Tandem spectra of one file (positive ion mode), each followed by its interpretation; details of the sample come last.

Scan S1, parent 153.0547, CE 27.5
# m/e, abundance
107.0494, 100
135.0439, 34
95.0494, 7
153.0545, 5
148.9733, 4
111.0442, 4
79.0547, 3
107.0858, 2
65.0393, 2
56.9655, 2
Ion C8H9O3+, likely [M+H]+ of C8H8O3; structure open. (p = 0.92).
Assigned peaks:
  153.0545 C8H9O3+ (precursor)
  135.0439 C8H7O2+ (loss of H2O)
  107.0494 C7H7O+ (loss of CH2O2)
  95.0494 C6H7O+ (loss of C2H2O2)

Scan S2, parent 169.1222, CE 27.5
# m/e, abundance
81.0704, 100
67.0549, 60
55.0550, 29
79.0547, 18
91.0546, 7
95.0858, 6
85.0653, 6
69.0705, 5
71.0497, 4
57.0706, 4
Composition C10H17O2+; not identified further. (p = 1.00).
Assigned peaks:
  95.0858 C7H11+ (loss of C3H6O2)
  91.0546 C7H7+ (loss of C3H10O2)
  85.0653 C5H9O+ (loss of C5H8O)
  81.0704 C6H9+ (loss of C4H8O2)
  79.0547 C6H7+ (loss of C4H10O2)
  71.0497 C4H7O+ (loss of C6H10O)
  69.0705 C5H9+
  67.0549 C5H7+
  55.0550 C4H7+

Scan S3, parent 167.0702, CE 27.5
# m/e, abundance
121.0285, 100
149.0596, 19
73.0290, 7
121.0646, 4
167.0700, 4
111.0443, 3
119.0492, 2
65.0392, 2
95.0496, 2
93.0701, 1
Composition C9H11O3+; not identified further. (p = 1.00).
Assigned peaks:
  167.0700 C9H11O3+ (precursor)
  149.0596 C9H9O2+ (loss of H2O)
  121.0285 C7H5O2+ (loss of C2H6O)
  73.0290 C3H5O2+ (loss of C6H6O)

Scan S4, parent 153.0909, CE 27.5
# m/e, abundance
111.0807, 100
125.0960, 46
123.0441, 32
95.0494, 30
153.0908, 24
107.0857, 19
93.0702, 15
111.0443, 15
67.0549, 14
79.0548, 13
Composition C9H13O2+; not identified further. (p = 1.00).
Assigned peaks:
  153.0908 C9H13O2+ (precursor)
  125.0960 C8H13O+ (loss of CO)
  123.0441 C7H7O2+ (loss of C2H6)
  111.0807 C7H11O+ (loss of C2H2O)
  111.0443 C6H7O2+ (loss of C3H6)
  107.0857 C8H11+ (loss of CH2O2)
  95.0494 C6H7O+ (loss of C3H6O)
  93.0702 C7H9+ (loss of C2H4O2)
  79.0548 C6H7+ (loss of C3H6O2)
  67.0549 C5H7+ (loss of C4H6O2)

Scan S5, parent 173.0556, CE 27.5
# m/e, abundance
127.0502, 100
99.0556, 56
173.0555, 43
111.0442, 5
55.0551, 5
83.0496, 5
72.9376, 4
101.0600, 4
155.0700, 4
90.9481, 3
Ion C6H9N2O4+, likely [M+H]+ of C6H8N2O4; structure open. Class: Carboxylic acids and derivatives. (p = 0.71).
Assigned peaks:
  173.0555 C6H9N2O4+ (precursor)
  127.0502 C5H7N2O2+ (loss of CH2O2)
  99.0556 C4H7N2O+ (loss of C2H2O3)
  83.0496 C5H7O+ (loss of CH2N2O3)
  55.0551 C4H7+

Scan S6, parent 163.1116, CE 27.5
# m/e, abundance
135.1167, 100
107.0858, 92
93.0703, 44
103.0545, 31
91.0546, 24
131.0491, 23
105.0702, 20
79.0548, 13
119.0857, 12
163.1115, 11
Composition C11H15O+; not identified further. (p = 1.00).
Assigned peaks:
  163.1115 C11H15O+ (precursor)
  135.1167 C10H15+ (loss of CO)
  119.0857 C9H11+ (loss of C2H4O)
  107.0858 C8H11+ (loss of C3H4O)
  105.0702 C8H9+ (loss of C3H6O)
  103.0545 C8H7+ (loss of C3H8O)
  93.0703 C7H9+ (loss of C4H6O)
  91.0546 C7H7+ (loss of C4H8O)
  79.0548 C6H7+ (loss of C5H8O)

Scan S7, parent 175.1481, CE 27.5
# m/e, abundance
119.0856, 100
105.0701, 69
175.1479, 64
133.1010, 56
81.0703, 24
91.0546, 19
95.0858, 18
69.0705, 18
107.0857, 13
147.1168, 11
Composition C13H19+; not identified further. (p = 1.00).
Candidates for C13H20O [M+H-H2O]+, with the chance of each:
  2,5,5-trimethyl-1,3,6,7-tetrahydronaphthalen-2-ol, CC1(O)CC=C2C(=CCCC2(C)C)C1: 0.12
  CC1=CC2=CC(O)CC(C)(C)C2CC1 (in silico): 0.03
  none of these: 0.85
Assigned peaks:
  175.1479 C13H19+ (precursor)
  147.1168 C11H15+ (loss of C2H4)
  133.1010 C10H13+ (loss of C3H6)
  119.0856 C9H11+ (loss of C4H8)
  107.0857 C8H11+ (loss of C5H8)
  105.0701 C8H9+ (loss of C5H10)
  95.0858 C7H11+ (loss of C6H8)
  91.0546 C7H7+ (loss of C6H12)
  81.0703 C6H9+ (loss of C7H10)
  69.0705 C5H9+

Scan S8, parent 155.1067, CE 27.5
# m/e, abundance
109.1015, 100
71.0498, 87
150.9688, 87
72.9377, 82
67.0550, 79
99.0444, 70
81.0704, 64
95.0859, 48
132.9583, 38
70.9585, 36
Ion C9H15O2+, likely [M+H]+ of C9H14O2; structure open. (p = 0.94).
Assigned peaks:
  109.1015 C8H13+ (loss of CH2O2)
  99.0444 C5H7O2+ (loss of C4H8)
  95.0859 C7H11+ (loss of C2H4O2)
  81.0704 C6H9+ (loss of C3H6O2)
  71.0498 C4H7O+ (loss of C5H8O)
  67.0550 C5H7+ (loss of C4H8O2)

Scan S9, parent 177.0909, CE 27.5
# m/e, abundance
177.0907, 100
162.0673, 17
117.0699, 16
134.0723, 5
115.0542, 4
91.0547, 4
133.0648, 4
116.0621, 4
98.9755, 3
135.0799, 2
Composition C11H13O2+; not identified further. (p = 1.00).
Assigned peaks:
  177.0907 C11H13O2+ (precursor)
  162.0673 C10H10O2+•
  135.0799 C9H11O+ (loss of C2H2O)
  134.0723 C9H10O+•
  133.0648 C9H9O+ (loss of C2H4O)
  117.0699 C9H9+ (loss of C2H4O2)
  116.0621 C9H8+•
  115.0542 C9H7+ (loss of C2H6O2)
  91.0547 C7H7+ (loss of C4H6O2)

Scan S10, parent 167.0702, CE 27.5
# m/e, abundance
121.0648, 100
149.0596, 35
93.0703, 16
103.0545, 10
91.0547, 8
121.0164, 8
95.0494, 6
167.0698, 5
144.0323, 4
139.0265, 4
Composition C9H11O3+; not identified further. (p = 1.00).
Assigned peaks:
  167.0698 C9H11O3+ (precursor)
  149.0596 C9H9O2+ (loss of H2O)
  121.0648 C8H9O+ (loss of CH2O2)
  103.0545 C8H7+ (loss of CH2O2 + H2O)
  95.0494 C6H7O+ (loss of C3H4O2)
  93.0703 C7H9+ (loss of C2H2O3)
  91.0547 C7H7+ (loss of C2H4O3)

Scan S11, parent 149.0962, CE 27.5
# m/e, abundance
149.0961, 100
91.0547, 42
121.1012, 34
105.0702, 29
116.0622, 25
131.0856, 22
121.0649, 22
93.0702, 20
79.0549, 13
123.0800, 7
Composition C10H13O+; not identified further. (p = 1.00).
Assigned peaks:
  149.0961 C10H13O+ (precursor)
  131.0856 C10H11+ (loss of H2O)
  123.0800 C8H11O+ (loss of C2H2)
  121.1012 C9H13+ (loss of CO)
  121.0649 C8H9O+ (loss of C2H4)
  116.0622 C9H8+•
  105.0702 C8H9+ (loss of C2H4O)
  93.0702 C7H9+ (loss of C3H4O)
  91.0547 C7H7+ (loss of C3H6O)
  79.0549 C6H7+ (loss of C4H6O)

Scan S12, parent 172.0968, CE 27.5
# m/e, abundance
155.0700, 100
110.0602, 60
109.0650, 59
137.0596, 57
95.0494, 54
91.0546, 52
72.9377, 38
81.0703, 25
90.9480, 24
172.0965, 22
Composition C8H14NO3+; not identified further. (p = 1.00).
Assigned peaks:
  172.0965 C8H14NO3+ (precursor)
  155.0700 C8H11O3+ (loss of NH3)
  137.0596 C8H9O2+ (loss of H2O + NH3)
  109.0650 C7H9O+ (loss of CH5NO2)
  95.0494 C6H7O+ (loss of C2H7NO2)
  91.0546 C7H7+ (loss of CH7NO3)
  81.0703 C6H9+ (loss of C2H5NO3)

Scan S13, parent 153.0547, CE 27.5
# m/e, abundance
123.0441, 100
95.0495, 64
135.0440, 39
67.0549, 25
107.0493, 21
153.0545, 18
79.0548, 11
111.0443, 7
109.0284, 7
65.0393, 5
Ion C8H9O3+, likely [M+H]+ of C8H8O3; structure open. (p = 0.80).
Assigned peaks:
  153.0545 C8H9O3+ (precursor)
  135.0440 C8H7O2+ (loss of H2O)
  123.0441 C7H7O2+ (loss of CH2O)
  111.0443 C6H7O2+ (loss of C2H2O)
  109.0284 C6H5O2+ (loss of C2H4O)
  107.0493 C7H7O+ (loss of CH2O2)
  95.0495 C6H7O+ (loss of C2H2O2)
  79.0548 C6H7+ (loss of C2H2O3)
  67.0549 C5H7+ (loss of C3H2O3)
  65.0393 C5H5+ (loss of C3H4O3)

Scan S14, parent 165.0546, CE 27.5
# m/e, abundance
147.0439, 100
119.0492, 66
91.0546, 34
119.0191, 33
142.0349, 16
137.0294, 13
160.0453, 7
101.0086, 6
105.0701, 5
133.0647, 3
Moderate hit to p-coumaric acid, O=C(O)C=Cc1ccc(O)cc1; C9H8O3 as [M+H]+. The formula is firmer than the structure. Ambiguous: 3-hydroxycinnamic acid (O=C(O)C=Cc1cccc(O)c1) fits too. Class: Phenylpropanoids and polyketides / Cinnamic acids and derivatives. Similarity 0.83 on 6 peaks.
Assigned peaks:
  147.0439 C9H7O2+ (loss of H2O)
  119.0492 C8H7O+ (loss of CH2O2)
  91.0546 C7H7+ (loss of C2H2O3)

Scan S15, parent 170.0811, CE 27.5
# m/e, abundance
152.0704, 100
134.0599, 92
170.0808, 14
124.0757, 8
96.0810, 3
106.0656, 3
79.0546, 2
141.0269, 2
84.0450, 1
[M+H]+ of pyridoxine (C8H11NO3); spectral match. Cc1ncc(CO)c(CO)c1O. (Pyridines and derivatives). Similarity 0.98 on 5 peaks.
Assigned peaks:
  170.0808 C8H12NO3+ (precursor)
  152.0704 C8H10NO2+ (loss of H2O)
  134.0599 C8H8NO+ (loss of 2 H2O)
  124.0757 C7H10NO+ (loss of CH2O2)
  106.0656 C7H8N+ (loss of CH2O2 + H2O)
  96.0810 C6H10N+ (loss of C2H2O3)
  79.0546 C6H7+ (loss of C2H5NO3)

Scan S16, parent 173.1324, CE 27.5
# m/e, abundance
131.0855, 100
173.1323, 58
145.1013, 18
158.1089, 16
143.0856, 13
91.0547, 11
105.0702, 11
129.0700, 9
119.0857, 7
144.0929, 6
Composition C13H17+; not identified further. (p = 1.00).
Assigned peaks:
  173.1323 C13H17+ (precursor)
  158.1089 C12H14+•
  145.1013 C11H13+ (loss of C2H4)
  143.0856 C11H11+ (loss of C2H6)
  131.0855 C10H11+ (loss of C3H6)
  129.0700 C10H9+ (loss of C3H8)
  119.0857 C9H11+ (loss of C4H6)
  105.0702 C8H9+ (loss of C5H8)
  91.0547 C7H7+ (loss of C6H10)

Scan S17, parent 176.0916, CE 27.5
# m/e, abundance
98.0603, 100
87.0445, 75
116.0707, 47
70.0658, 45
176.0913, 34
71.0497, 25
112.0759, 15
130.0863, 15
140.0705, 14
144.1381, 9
Ion C7H14NO4+, likely [M+H]+ of C7H13NO4; structure open. Class: Carboxylic acids and derivatives. (p = 0.93).
Candidates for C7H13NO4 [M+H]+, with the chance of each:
  Spermidic acid, O=C(O)CCCNCCC(=O)O: 0.39
  none of these: 0.61
Assigned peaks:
  176.0913 C7H14NO4+ (precursor)
  140.0705 C7H10NO2+ (loss of 2 H2O)
  130.0863 C6H12NO2+ (loss of CH2O2)
  116.0707 C5H10NO2+ (loss of C2H4O2)
  112.0759 C6H10NO+ (loss of CH2O2 + H2O)
  98.0603 C5H8NO+ (loss of C2H6O3)
  87.0445 C4H7O2+ (loss of C3H7NO2)
  71.0497 C4H7O+
  70.0658 C4H8N+

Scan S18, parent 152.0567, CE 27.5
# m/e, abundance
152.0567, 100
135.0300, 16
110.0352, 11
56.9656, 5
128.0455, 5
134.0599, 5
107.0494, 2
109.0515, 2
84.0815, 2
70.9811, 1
Composition C5H6N5O+; not identified further. Class: Imidazopyrimidines. (p = 1.00).
Assigned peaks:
  152.0567 C5H6N5O+ (precursor)
  135.0300 C5H3N4O+ (loss of NH3)
  110.0352 C4H4N3O+ (loss of CH2N2)
  109.0515 C4H5N4+ (loss of HNCO)

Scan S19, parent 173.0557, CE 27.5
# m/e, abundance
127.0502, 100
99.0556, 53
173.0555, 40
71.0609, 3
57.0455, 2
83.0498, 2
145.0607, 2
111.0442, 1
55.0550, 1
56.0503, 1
Ion C6H9N2O4+, likely [M+H]+ of C6H8N2O4; structure open. Class: Carboxylic acids and derivatives. (p = 0.71).
Assigned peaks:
  173.0555 C6H9N2O4+ (precursor)
  127.0502 C5H7N2O2+ (loss of CH2O2)
  99.0556 C4H7N2O+ (loss of C2H2O3)

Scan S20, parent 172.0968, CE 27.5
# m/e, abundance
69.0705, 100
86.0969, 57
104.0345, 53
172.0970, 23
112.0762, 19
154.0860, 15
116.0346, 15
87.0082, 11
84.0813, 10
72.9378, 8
Composition C8H14NO3+; not identified further. (p = 0.99).
Assigned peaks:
  172.0970 C8H14NO3+ (precursor)
  154.0860 C8H12NO2+ (loss of H2O)
  116.0346 C4H6NO3+ (loss of C4H8)
  112.0762 C6H10NO+ (loss of C2H4O2)
  104.0345 C3H6NO3+ (loss of C5H8)
  87.0082 C3H3O3+ (loss of C5H11N)
  86.0969 C5H12N+ (loss of C3H2O3)
  84.0813 C5H10N+ (loss of C3H4O3)
  69.0705 C5H9+

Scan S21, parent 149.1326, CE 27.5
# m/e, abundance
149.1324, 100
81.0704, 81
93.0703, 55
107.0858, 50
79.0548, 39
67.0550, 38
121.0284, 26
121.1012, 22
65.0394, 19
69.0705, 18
Composition C11H17+; not identified further. (p = 1.00).
Assigned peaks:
  149.1324 C11H17+ (precursor)
  121.1012 C9H13+ (loss of C2H4)
  107.0858 C8H11+ (loss of C3H6)
  93.0703 C7H9+ (loss of C4H8)
  81.0704 C6H9+ (loss of C5H8)
  79.0548 C6H7+ (loss of C5H10)
  69.0705 C5H9+ (loss of C6H8)
  67.0550 C5H7+ (loss of C6H10)
  65.0394 C5H5+ (loss of C6H12)

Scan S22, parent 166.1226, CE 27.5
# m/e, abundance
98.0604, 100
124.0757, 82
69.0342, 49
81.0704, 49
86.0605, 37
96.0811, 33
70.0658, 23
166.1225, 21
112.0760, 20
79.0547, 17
Composition C10H16NO+; not identified further. (p = 1.00).
Assigned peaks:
  166.1225 C10H16NO+ (precursor)
  124.0757 C7H10NO+ (loss of C3H6)
  112.0760 C6H10NO+ (loss of C4H6)
  98.0604 C5H8NO+ (loss of C5H8)
  96.0811 C6H10N+ (loss of C4H6O)
  86.0605 C4H8NO+ (loss of C6H8)
  81.0704 C6H9+ (loss of C4H7NO)
  79.0547 C6H7+ (loss of C4H9NO)
  70.0658 C4H8N+ (loss of C6H8O)
  69.0342 C4H5O+ (loss of C6H11N)

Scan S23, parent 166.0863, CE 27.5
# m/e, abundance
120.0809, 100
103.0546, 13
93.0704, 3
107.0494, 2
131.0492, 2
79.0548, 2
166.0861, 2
Level 2: Phenylalanine | C9H11NO2 | [M+H]+ | NC(Cc1ccccc1)C(=O)O. Belongs to Organic acids and derivatives / Carboxylic acids and derivatives. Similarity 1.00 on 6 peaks.
Assigned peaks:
  166.0861 C9H12NO2+ (precursor)
  131.0492 C9H7O+ (loss of H2O + NH3)
  120.0809 C8H10N+ (loss of CH2O2)
  107.0494 C7H7O+ (loss of C2H5NO)
  103.0546 C8H7+ (loss of CH5NO2)
  93.0704 C7H9+ (loss of C2H3NO2)
  79.0548 C6H7+ (loss of C3H5NO2)

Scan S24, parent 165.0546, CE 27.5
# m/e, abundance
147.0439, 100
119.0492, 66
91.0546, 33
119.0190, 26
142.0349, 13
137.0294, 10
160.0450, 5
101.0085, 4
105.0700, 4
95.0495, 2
C9H8O3, seen as [M+H]+. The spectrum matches p-coumaric acid, O=C(O)C=Cc1ccc(O)cc1 (MSI level 2). The spectrum does not separate it from 3-hydroxycinnamic acid (O=C(O)C=Cc1cccc(O)c1). (Phenylpropanoids and polyketides / Cinnamic acids and derivatives). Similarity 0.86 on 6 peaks.
Assigned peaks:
  147.0439 C9H7O2+ (loss of H2O)
  119.0492 C8H7O+ (loss of CH2O2)
  95.0495 C6H7O+ (loss of C3H2O2)
  91.0546 C7H7+ (loss of C2H2O3)

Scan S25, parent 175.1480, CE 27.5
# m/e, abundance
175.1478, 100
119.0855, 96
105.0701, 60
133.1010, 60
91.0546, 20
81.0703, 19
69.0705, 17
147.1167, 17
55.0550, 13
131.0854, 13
Composition C13H19+; not identified further. (p = 1.00).
Candidates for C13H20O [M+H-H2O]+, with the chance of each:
  2,5,5-trimethyl-1,3,6,7-tetrahydronaphthalen-2-ol, CC1(O)CC=C2C(=CCCC2(C)C)C1: 0.12
  CC1=CC2=CC(O)CC(C)(C)C2CC1 (in silico): 0.03
  none of these: 0.85
Assigned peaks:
  175.1478 C13H19+ (precursor)
  147.1167 C11H15+ (loss of C2H4)
  133.1010 C10H13+ (loss of C3H6)
  131.0854 C10H11+ (loss of C3H8)
  119.0855 C9H11+ (loss of C4H8)
  105.0701 C8H9+ (loss of C5H10)
  91.0546 C7H7+ (loss of C6H12)
  81.0703 C6H9+ (loss of C7H10)
  69.0705 C5H9+
  55.0550 C4H7+

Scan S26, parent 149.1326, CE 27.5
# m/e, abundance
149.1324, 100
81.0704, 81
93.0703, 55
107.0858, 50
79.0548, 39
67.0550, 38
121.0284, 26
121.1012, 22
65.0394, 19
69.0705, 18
Composition C11H17+; not identified further. (p = 1.00).
Assigned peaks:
  149.1324 C11H17+ (precursor)
  121.1012 C9H13+ (loss of C2H4)
  107.0858 C8H11+ (loss of C3H6)
  93.0703 C7H9+ (loss of C4H8)
  81.0704 C6H9+ (loss of C5H8)
  79.0548 C6H7+ (loss of C5H10)
  69.0705 C5H9+ (loss of C6H8)
  67.0550 C5H7+ (loss of C6H10)
  65.0394 C5H5+ (loss of C6H12)

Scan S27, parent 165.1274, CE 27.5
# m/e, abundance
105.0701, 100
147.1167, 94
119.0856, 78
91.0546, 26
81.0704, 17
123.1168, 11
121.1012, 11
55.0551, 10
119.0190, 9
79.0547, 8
Composition C11H17O+; not identified further. Class: Organooxygen compounds. (p = 1.00).
Assigned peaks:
  147.1167 C11H15+ (loss of H2O)
  123.1168 C9H15+ (loss of C2H2O)
  121.1012 C9H13+ (loss of C2H4O)
  119.0856 C9H11+ (loss of C2H6O)
  105.0701 C8H9+ (loss of C3H8O)
  91.0546 C7H7+ (loss of C4H10O)
  81.0704 C6H9+ (loss of C5H8O)
  79.0547 C6H7+ (loss of C5H10O)
  55.0551 C4H7+

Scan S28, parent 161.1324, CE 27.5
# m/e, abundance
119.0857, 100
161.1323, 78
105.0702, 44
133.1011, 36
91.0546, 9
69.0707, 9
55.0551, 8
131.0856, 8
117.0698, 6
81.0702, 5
Composition C12H17+; not identified further. (p = 1.00).
Assigned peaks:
  161.1323 C12H17+ (precursor)
  133.1011 C10H13+ (loss of C2H4)
  131.0856 C10H11+ (loss of C2H6)
  119.0857 C9H11+ (loss of C3H6)
  117.0698 C9H9+ (loss of C3H8)
  105.0702 C8H9+ (loss of C4H8)
  91.0546 C7H7+ (loss of C5H10)
  81.0702 C6H9+ (loss of C6H8)
  69.0707 C5H9+ (loss of C7H8)
  55.0551 C4H7+

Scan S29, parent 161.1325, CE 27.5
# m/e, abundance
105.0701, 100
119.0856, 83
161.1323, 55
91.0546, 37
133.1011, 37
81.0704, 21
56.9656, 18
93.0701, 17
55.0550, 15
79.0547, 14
Composition C12H17+; not identified further. (p = 0.99).
Assigned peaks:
  161.1323 C12H17+ (precursor)
  133.1011 C10H13+ (loss of C2H4)
  119.0856 C9H11+ (loss of C3H6)
  105.0701 C8H9+ (loss of C4H8)
  93.0701 C7H9+ (loss of C5H8)
  91.0546 C7H7+ (loss of C5H10)
  81.0704 C6H9+ (loss of C6H8)
  79.0547 C6H7+ (loss of C6H10)
  55.0550 C4H7+

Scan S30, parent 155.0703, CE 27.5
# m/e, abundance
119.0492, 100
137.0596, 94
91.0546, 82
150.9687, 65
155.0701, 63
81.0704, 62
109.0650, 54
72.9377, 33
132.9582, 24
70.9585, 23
Ion C8H11O3+, likely [M+H]+ of C8H10O3; structure open. (p = 0.94).
Candidates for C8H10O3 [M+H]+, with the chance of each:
  Terrein, CC=CC1=CC(=O)C(O)C1O: 0.22
  cyclooctane-1,2,3-trione, O=C1CCCCCC(=O)C1=O: 0.04
  none of these: 0.74
Assigned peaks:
  155.0701 C8H11O3+ (precursor)
  137.0596 C8H9O2+ (loss of H2O)
  119.0492 C8H7O+ (loss of 2 H2O)
  109.0650 C7H9O+ (loss of CH2O2)
  91.0546 C7H7+ (loss of CH2O2 + H2O)
  81.0704 C6H9+ (loss of C2H2O3)

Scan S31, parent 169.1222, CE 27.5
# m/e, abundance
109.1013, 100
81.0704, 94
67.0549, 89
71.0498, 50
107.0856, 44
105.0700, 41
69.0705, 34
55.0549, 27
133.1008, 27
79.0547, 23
Composition C10H17O2+; not identified further. (p = 1.00).
Assigned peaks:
  133.1008 C10H13+ (loss of 2 H2O)
  109.1013 C8H13+ (loss of C2H4O2)
  107.0856 C8H11+ (loss of C2H6O2)
  105.0700 C8H9+ (loss of C2H8O2)
  81.0704 C6H9+ (loss of C4H8O2)
  79.0547 C6H7+ (loss of C4H10O2)
  71.0498 C4H7O+ (loss of C6H10O)
  69.0705 C5H9+
  67.0549 C5H7+
  55.0549 C4H7+

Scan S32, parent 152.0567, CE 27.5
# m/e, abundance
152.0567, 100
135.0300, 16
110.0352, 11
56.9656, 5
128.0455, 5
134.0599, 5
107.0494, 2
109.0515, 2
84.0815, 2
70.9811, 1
Composition C5H6N5O+; not identified further. Class: Imidazopyrimidines. (p = 1.00).
Assigned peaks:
  152.0567 C5H6N5O+ (precursor)
  135.0300 C5H3N4O+ (loss of NH3)
  110.0352 C4H4N3O+ (loss of CH2N2)
  109.0515 C4H5N4+ (loss of HNCO)

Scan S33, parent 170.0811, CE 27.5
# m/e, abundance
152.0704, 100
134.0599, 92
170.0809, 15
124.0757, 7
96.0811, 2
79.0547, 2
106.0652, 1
C8H11NO3, seen as [M+H]+. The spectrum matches pyridoxine, Cc1ncc(CO)c(CO)c1O (MSI level 2). Belongs to Pyridines and derivatives. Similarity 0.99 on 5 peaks.
Assigned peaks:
  170.0809 C8H12NO3+ (precursor)
  152.0704 C8H10NO2+ (loss of H2O)
  134.0599 C8H8NO+ (loss of 2 H2O)
  124.0757 C7H10NO+ (loss of CH2O2)
  106.0652 C7H8N+ (loss of CH2O2 + H2O)
  96.0811 C6H10N+ (loss of C2H2O3)
  79.0547 C6H7+ (loss of C2H5NO3)

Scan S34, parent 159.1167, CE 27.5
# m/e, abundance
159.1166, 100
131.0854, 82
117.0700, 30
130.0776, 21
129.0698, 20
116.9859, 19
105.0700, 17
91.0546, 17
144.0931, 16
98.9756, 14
Composition C12H15+; not identified further. (p = 0.99).
Assigned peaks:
  159.1166 C12H15+ (precursor)
  144.0931 C11H12+•
  131.0854 C10H11+ (loss of C2H4)
  130.0776 C10H10+•
  129.0698 C10H9+ (loss of C2H6)
  117.0700 C9H9+ (loss of C3H6)
  105.0700 C8H9+ (loss of C4H6)
  91.0546 C7H7+ (loss of C5H8)

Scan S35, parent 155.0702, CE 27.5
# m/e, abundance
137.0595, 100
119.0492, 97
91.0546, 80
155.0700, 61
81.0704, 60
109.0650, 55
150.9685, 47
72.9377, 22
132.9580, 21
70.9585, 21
Ion C8H11O3+, likely [M+H]+ of C8H10O3; structure open. (p = 0.95).
Candidates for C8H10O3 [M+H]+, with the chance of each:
  Terrein, CC=CC1=CC(=O)C(O)C1O: 0.22
  cyclooctane-1,2,3-trione, O=C1CCCCCC(=O)C1=O: 0.04
  none of these: 0.74
Assigned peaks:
  155.0700 C8H11O3+ (precursor)
  137.0595 C8H9O2+ (loss of H2O)
  119.0492 C8H7O+ (loss of 2 H2O)
  109.0650 C7H9O+ (loss of CH2O2)
  91.0546 C7H7+ (loss of CH2O2 + H2O)
  81.0704 C6H9+ (loss of C2H2O3)

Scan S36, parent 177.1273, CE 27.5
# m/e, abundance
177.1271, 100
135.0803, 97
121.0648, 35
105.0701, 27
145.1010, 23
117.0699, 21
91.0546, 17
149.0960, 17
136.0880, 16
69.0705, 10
Composition C12H17O+; not identified further. (p = 1.00).
Assigned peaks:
  177.1271 C12H17O+ (precursor)
  149.0960 C10H13O+ (loss of C2H4)
  145.1010 C11H13+ (loss of CH4O)
  136.0880 C9H12O+•
  135.0803 C9H11O+ (loss of C3H6)
  121.0648 C8H9O+ (loss of C4H8)
  117.0699 C9H9+ (loss of C3H8O)
  105.0701 C8H9+ (loss of C4H8O)
  91.0546 C7H7+ (loss of C5H10O)
  69.0705 C5H9+

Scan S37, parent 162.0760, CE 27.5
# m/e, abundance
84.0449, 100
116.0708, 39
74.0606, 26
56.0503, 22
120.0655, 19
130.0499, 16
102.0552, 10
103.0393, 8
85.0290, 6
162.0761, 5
[M+H]+ of C6H11NO4. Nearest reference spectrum Glutamic acid gamma methyl ester, COC(=O)CCC(N)C(=O)O; the fit is partial, so an isomer is as likely. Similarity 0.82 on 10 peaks.
Assigned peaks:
  162.0761 C6H12NO4+ (precursor)
  130.0499 C5H8NO3+ (loss of CH4O)
  116.0708 C5H10NO2+ (loss of CH2O2)
  103.0393 C4H7O3+ (loss of C2H5NO)
  102.0552 C4H8NO2+ (loss of C2H4O2)
  85.0290 C4H5O2+ (loss of C2H7NO2)
  84.0449 C4H6NO+ (loss of C2H6O3)
  56.0503 C3H6N+

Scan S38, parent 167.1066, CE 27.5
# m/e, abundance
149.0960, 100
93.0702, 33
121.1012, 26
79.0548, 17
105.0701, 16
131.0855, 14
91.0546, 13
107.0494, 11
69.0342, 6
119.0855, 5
Composition C10H15O2+; not identified further. (p = 1.00).
Assigned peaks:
  149.0960 C10H13O+ (loss of H2O)
  131.0855 C10H11+ (loss of 2 H2O)
  121.1012 C9H13+ (loss of CH2O2)
  119.0855 C9H11+ (loss of CH4O2)
  107.0494 C7H7O+ (loss of C3H8O)
  105.0701 C8H9+ (loss of C2H6O2)
  93.0702 C7H9+ (loss of C3H6O2)
  91.0546 C7H7+ (loss of C3H8O2)
  79.0548 C6H7+ (loss of C4H8O2)
  69.0342 C4H5O+ (loss of C6H10O)

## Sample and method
Source given for the study: Cycas revoluta
MS platform: Q Exactive
Data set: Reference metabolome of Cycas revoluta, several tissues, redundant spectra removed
